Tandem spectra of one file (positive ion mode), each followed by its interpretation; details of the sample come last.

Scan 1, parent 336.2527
strong (>30%): 336.2531 [C20H34NO3+ precursor]
medium (5-30%): 58.0658 [C3H8N+] 60.0451 [C2H6NO+] 67.0549 [C5H7+] 81.0704 [C6H9+] 93.0704 [C7H9+] 95.0860 [C7H11+] 104.8991 217.7591 217.7720 266.7827 277.2168 [C18H29O2+ loss of C2H5NO] 294.2430 [C18H32NO2+ loss of C2H2O]
weak (<5%): 73.9603
Annotation: The ion is C20H34NO3+. Estimated probability 0.97. Retention 867 s.

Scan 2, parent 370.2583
strong (>30%): 229.1585 247.1695 257.1531 275.1641 [C17H23O3+ loss of C3H13NO2] 293.1749 [C17H25O4+ loss of C3H11NO] 311.1854 [C17H27O5+ loss of C3H9N]
medium (5-30%): 57.0706 [C4H9+] 149.0962 [C10H13O+] 191.1069 [C12H15O2+ loss of C8H21NO3] 201.1642 [C15H21+ loss of C5H15NO5] 219.1017 265.1793 307.2265 353.2318
weak (<5%): 77.9951 80.0530 277.3084 306.8721
Annotation: Ion C20H36NO5+, likely [M+NH4]+ of C20H32O5; structure open. Estimated probability 0.93. Retention 869 s.

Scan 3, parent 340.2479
strong (>30%): 106.0503 [C3H8NO3+]
medium (5-30%): 60.0451 [C2H6NO+] 67.0549 [C5H7+] 81.0705 [C6H9+] 88.0399 [C3H6NO2+] 95.0861 [C7H11+] 109.1015 [C8H13+] 179.1432 217.1953 [C16H25+ loss of C3H9NO4] 277.2159 340.2487 [C19H34NO4+ precursor]
weak (<5%): 121.1015 [C9H13+] 133.1016 [C10H13+] 135.1168 [C10H15+] 147.1170 [C11H15+ loss of C8H19NO4] 235.2058 [C16H27O+ loss of C3H7NO3] 322.2373
Annotation: Level 3: related to the [M+H-H2O]+ ion of 3-hydroxylauroyl serine, CCCCCCCCCC(O)CC(=O)NC(CO)C(=O)O, with +C4H6 (+54.0470 Da). Ion formula C19H34NO4+. The formula is firmer than the structure. Retention 871 s.

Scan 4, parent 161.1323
strong (>30%): 161.1325 [C12H17+ precursor]
medium (5-30%): 79.0548 [C6H7+ loss of C6H10] 91.0546 [C7H7+ loss of C5H10] 93.0704 [C7H9+ loss of C5H8] 105.0704 [C8H9+ loss of C4H8] 119.0858 [C9H11+ loss of C3H6] 119.9573 133.1015 [C10H13+ loss of C2H4]
weak (<5%): 67.0550 [C5H7+ loss of C7H10] 81.0705 [C6H9+ loss of C6H8] 105.0016 118.1448 130.9671 137.9679
Annotation: The ion is C12H17+. Estimated probability 1.00. Retention 872 s.

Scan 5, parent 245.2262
strong (>30%): 245.2264 [C18H29+ precursor]
medium (5-30%): 81.0705 [C6H9+ loss of C12H20] 93.0704 [C7H9+ loss of C11H20] 95.0860 [C7H11+ loss of C11H18] 109.1017 [C8H13+ loss of C10H16] 119.0858 [C9H11+ loss of C9H18] 121.1016 [C9H13+ loss of C9H16] 133.1015 [C10H13+ loss of C8H16] 135.1169 [C10H15+ loss of C8H14] 147.1169 [C11H15+ loss of C7H14] 149.1327 [C11H17+ loss of C7H12] 161.1325 [C12H17+ loss of C6H12] 163.1485 [C12H19+ loss of C6H10] 175.1483 [C13H19+ loss of C5H10] 189.1640 [C14H21+ loss of C4H8]
weak (<5%): 57.0706 [C4H9+ loss of C14H20] 67.0549 [C5H7+ loss of C13H22] 105.0702 [C8H9+ loss of C10H20]
Annotation: The ion is C18H29+. Estimated probability 1.00. Retention 873 s.

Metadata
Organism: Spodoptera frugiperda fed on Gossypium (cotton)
MS platform: Q Exactive
Preparation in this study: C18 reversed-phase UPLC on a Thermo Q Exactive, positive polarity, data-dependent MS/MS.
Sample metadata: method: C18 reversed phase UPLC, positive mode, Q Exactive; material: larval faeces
Project: Massive Cotton pos gutcontent faeces
Repository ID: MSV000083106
